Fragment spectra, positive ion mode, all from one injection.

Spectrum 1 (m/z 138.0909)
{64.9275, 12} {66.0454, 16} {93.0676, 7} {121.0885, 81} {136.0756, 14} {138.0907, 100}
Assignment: Ion C8H12NO+, likely [M+H]+ of C8H11NO; structure open. Retention time: 5417 s.
Possible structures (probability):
CC1=CCC(C=NO)=CC1 as [M+H]+ 0.28
1-hydroxy-2,3,4-trimethylpyridin-1-ium, Cc1cc[n+](O)c(C)c1C as [M]+ 0.06
other 0.66
Fragment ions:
138.0907 C8H12NO+ precursor
121.0885 C8H11N+•

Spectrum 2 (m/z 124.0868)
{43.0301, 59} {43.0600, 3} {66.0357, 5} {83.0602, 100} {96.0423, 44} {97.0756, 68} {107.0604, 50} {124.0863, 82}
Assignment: The ion is C6H10N3+. Retention time: 5825 s.
Fragment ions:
124.0863 C6H10N3+ precursor
107.0604 C6H7N2+ (NH3 lost)
97.0756 C5H9N2+ (HCN lost)
83.0602 C4H7N2+ (C2H3N lost)

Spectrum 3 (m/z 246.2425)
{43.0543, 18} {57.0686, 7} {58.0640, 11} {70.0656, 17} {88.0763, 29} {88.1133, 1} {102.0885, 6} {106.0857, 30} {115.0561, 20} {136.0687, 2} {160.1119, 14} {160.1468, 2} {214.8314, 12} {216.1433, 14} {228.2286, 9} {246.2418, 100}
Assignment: Ion C14H32NO2+, likely [M+H]+ of C14H31NO2; structure open. Retention time: 3273 s.
Possible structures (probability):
2-[decyl(2-hydroxyethyl)amino]ethanol, CCCCCCCCCCN(CCO)CCO as [M+H]+ 0.36
Myristic acid, CCCCCCCCCCCCCC(=O)O as [M+NH4]+ 0.26
other 0.38
Fragment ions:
246.2418 C14H32NO2+ precursor
106.0857 C4H12NO2+
88.0763 C4H10NO+
70.0656 C4H8N+
58.0640 C3H8N+
57.0686 C4H9+
43.0543 C3H7+

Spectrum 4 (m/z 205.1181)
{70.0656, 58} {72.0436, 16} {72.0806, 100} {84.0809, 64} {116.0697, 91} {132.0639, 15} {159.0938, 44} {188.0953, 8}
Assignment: Tentative composition C8H17N2O4+. Likely class: Carboxylic acids and derivatives. Retention time: 2559 s.
Fragment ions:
116.0697 C5H10NO2+ (C3H7NO2 lost)
84.0809 C5H10N+
72.0806 C4H10N+
72.0436 C3H6NO+
70.0656 C4H8N+

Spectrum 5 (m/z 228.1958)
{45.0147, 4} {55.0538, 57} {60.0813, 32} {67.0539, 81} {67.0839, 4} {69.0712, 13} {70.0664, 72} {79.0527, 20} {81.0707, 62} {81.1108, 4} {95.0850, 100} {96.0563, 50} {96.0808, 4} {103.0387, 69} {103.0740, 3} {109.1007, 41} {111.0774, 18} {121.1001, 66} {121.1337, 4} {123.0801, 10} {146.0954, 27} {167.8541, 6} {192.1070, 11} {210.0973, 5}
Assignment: The ion is C13H26NO2+. Retention time: 2233 s.
Possible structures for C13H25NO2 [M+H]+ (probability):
13-aminotridec-8-enoic acid, NCCCCC=CCCCCCCC(=O)O 0.23
other 0.77
Fragment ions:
123.0801 C8H11O+
121.1001 C9H13+
109.1007 C8H13+
95.0850 C7H11+
81.0707 C6H9+
67.0539 C5H7+
60.0813 C3H10N+
55.0538 C4H7+

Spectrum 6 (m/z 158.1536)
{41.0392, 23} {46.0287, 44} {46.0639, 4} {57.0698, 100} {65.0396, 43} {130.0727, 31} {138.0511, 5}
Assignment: Ion C9H20NO+, likely [M+H]+ of C9H19NO; structure open. Retention time: 6894 s.
Possible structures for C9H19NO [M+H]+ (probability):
N-(2,4,4-trimethylpentan-2-yl)formamide, CC(C)(C)CC(C)(C)NC=O 0.16
N,N-dibutylformamide, CCCCN(C=O)CCCC 0.04
other 0.80
Fragment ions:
65.0396 C5H5+ (C4H15NO lost)
57.0698 C4H9+
46.0287 CH4NO+
41.0392 C3H5+

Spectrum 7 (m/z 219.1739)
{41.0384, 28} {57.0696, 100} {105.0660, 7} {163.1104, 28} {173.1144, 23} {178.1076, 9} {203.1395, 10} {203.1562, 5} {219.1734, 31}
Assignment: Ion C15H23O+, likely [M+H]+ of C15H22O; structure open. Retention time: 6857 s.
Possible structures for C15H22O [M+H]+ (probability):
3,5-Di-tert-butylbenzaldehyde, CC(C)(C)c1cc(C=O)cc(C(C)(C)C)c1 0.13
other 0.87
Fragment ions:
219.1734 C15H23O+ precursor
163.1104 C11H15O+ (C4H8 lost)
57.0696 C4H9+
41.0384 C3H5+

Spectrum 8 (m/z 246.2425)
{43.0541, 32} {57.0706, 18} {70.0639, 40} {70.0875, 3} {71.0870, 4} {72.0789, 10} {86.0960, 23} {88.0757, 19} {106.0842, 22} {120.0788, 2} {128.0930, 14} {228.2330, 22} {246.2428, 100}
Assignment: The ion is C14H32NO2+. Retention time: 6191 s.
Possible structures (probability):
2-[decyl(2-hydroxyethyl)amino]ethanol, CCCCCCCCCCN(CCO)CCO as [M+H]+ 0.31
Myristic acid, CCCCCCCCCCCCCC(=O)O as [M+NH4]+ 0.17
2-[2-hydroxyethyl(8-methylnonyl)amino]ethanol, CC(C)CCCCCCCN(CCO)CCO as [M+H]+ 0.03
other 0.49
Fragment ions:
246.2428 C14H32NO2+ precursor
228.2330 C14H30NO+ (H2O lost)
88.0757 C4H10NO+
86.0960 C5H12N+
70.0639 C4H8N+
57.0706 C4H9+
43.0541 C3H7+

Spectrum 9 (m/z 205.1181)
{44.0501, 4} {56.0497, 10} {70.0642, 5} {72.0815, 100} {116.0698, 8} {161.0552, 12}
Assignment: Ion C8H17N2O4+, likely [M+H]+ of C8H16N2O4; structure open. Retention time: 2193 s.
Fragment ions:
161.0552 C5H9N2O4+ (C3H8 lost)
116.0698 C5H10NO2+ (C3H7NO2 lost)
72.0815 C4H10N+
70.0642 C4H8N+
56.0497 C3H6N+

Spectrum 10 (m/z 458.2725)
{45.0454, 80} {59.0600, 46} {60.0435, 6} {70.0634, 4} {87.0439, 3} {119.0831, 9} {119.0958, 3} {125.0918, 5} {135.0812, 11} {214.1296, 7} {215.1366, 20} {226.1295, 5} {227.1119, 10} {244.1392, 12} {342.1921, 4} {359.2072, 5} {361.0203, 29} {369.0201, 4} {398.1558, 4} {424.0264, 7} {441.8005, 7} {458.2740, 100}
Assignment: Ion C19H36N7O6+, likely [M+H]+ of C19H35N7O6; structure open. Retention time: 2561 s.
Possible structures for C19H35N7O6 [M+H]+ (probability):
CC(C)C(NC(=O)C1CCCN1C(=O)C(CCCNC(=N)N)NC(=O)C(N)CO)C(=O)O (in silico) 0.16
other 0.84
Fragment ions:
458.2740 C19H36N7O6+ precursor
244.1392 C9H18N5O3+
214.1296 C8H16N5O2+
135.0812 C9H11O+
60.0435 C2H6NO+
59.0600 C2H7N2+

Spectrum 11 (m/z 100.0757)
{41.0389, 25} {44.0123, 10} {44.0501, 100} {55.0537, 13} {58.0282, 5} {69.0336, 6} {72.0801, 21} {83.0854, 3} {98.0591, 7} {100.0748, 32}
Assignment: Ion C5H10NO+, likely [M+H]+ of C5H9NO; structure open. Retention time: 6803 s.
Fragment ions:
100.0748 C5H10NO+ precursor
72.0801 C4H10N+ (CO lost)
69.0336 C4H5O+ (CH5N lost)
58.0282 C2H4NO+ (C3H6 lost)
55.0537 C4H7+ (CH3NO lost)
44.0501 C2H6N+ (C3H4O lost)
44.0123 CH2NO+ (C4H8 lost)
41.0389 C3H5+ (C2H5NO lost)

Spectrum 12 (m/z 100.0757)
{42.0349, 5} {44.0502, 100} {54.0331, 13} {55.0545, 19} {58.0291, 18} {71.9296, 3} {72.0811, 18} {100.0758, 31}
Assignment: Ion C5H10NO+, likely [M+H]+ of C5H9NO; structure open. Retention time: 6776 s.
Fragment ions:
100.0758 C5H10NO+ precursor
72.0811 C4H10N+ (CO lost)
58.0291 C2H4NO+ (C3H6 lost)
55.0545 C4H7+ (CH3NO lost)
54.0331 C3H4N+ (C2H6O lost)
44.0502 C2H6N+ (C3H4O lost)
42.0349 C2H4N+ (C3H6O lost)

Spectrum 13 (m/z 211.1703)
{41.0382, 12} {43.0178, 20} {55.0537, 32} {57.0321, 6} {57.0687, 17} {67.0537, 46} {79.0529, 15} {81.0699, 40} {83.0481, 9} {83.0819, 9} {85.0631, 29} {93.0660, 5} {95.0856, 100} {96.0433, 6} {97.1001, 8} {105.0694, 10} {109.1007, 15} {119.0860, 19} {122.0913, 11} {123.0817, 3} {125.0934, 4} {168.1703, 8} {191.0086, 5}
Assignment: The ion is C13H23O2+. Retention time: 6345 s.
Fragment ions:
109.1007 C8H13+
105.0694 C8H9+
97.1001 C7H13+
95.0856 C7H11+
83.0481 C5H7O+
81.0699 C6H9+
79.0529 C6H7+
67.0537 C5H7+
57.0687 C4H9+
55.0537 C4H7+
43.0178 C2H3O+
41.0382 C3H5+

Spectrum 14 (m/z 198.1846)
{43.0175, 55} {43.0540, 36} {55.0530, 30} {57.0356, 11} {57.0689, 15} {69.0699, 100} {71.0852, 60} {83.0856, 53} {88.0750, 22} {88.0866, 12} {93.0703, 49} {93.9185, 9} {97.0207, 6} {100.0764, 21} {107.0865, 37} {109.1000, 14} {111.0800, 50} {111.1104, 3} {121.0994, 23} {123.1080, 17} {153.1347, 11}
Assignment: The ion is C12H24NO+. Retention time: 6493 s.
Possible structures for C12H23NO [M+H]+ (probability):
Azacyclotridecan-2-one, O=C1CCCCCCCCCCCN1 0.14
12-methyl-azacyclododecan-2-one, CC1CCCCCCCCCC(=O)N1 0.04
other 0.82
Fragment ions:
111.0800 C7H11O+ (C5H13N lost)
109.1000 C8H13+ (C4H11NO lost)
107.0865 C8H11+ (C4H13NO lost)
100.0764 C5H10NO+ (C7H14 lost)
93.0703 C7H9+
88.0750 C4H10NO+
83.0856 C6H11+
71.0852 C5H11+
69.0699 C5H9+
57.0689 C4H9+
55.0530 C4H7+
43.0540 C3H7+
43.0175 C2H3O+

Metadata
Organism or sample type: Homo sapiens
Instrument: 6545 Q-TOF LC/MS
Dose: 10 uL injection
Data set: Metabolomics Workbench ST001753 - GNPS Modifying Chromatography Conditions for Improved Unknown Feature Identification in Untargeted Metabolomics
Tags: GNPS
